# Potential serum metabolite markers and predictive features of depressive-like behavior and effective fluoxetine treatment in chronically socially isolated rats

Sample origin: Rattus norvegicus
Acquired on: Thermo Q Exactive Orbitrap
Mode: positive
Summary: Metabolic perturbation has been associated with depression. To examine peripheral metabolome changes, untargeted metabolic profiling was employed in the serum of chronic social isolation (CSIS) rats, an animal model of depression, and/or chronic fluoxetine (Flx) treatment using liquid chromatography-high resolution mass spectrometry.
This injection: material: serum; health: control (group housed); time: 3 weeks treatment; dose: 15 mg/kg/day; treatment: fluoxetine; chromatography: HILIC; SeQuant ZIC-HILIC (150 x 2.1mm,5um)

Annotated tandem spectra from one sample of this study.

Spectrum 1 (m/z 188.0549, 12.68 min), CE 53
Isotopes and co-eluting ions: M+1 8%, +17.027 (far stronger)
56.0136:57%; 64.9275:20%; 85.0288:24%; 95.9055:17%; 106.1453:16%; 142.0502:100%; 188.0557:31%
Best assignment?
Ion formula C7H10NO5+; adduct and structure open. Confidence 0.95.
Annotated peaks: m/z 188.0557 C7H10NO5+ precursor | m/z 142.0502 C6H8NO3+ (loss of CH2O2) | m/z 85.0288 C4H5O2+ (loss of C3H5NO3) | m/z 56.0136 C2H2NO+ (loss of C5H8O4)

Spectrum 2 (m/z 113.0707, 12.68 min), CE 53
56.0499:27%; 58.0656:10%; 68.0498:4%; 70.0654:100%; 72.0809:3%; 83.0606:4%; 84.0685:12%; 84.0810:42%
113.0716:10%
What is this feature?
Ion formula C5H9N2O+; adduct and structure open. May be an in-source fragment. Confidence 1.00.
Annotated peaks: m/z 113.0716 C5H9N2O+ precursor | m/z 70.0654 C4H8N+ (loss of HNCO) | m/z 68.0498 C4H6N+ (loss of CH3NO) | m/z 58.0656 C3H8N+ (loss of C2HNO) | m/z 56.0499 C3H6N+ (loss of C2H3NO)

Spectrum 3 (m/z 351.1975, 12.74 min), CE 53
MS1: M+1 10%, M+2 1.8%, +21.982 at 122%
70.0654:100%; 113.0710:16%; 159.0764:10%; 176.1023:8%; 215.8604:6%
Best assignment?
Ion formula C12H27N6O6+; adduct and structure open. Likely class: Carboxylic acids and derivatives. Confidence 0.97.
Ranked candidates for C6H13N3O3 [2M+H]+: 30% Citrulline, NC(=O)NCCCC(N)C(=O)O | 70% other
Annotated peaks: m/z 159.0764 C6H11N2O3+ (loss of C6H16N4O3) | m/z 113.0710 C5H9N2O+ | m/z 70.0654 C4H8N+
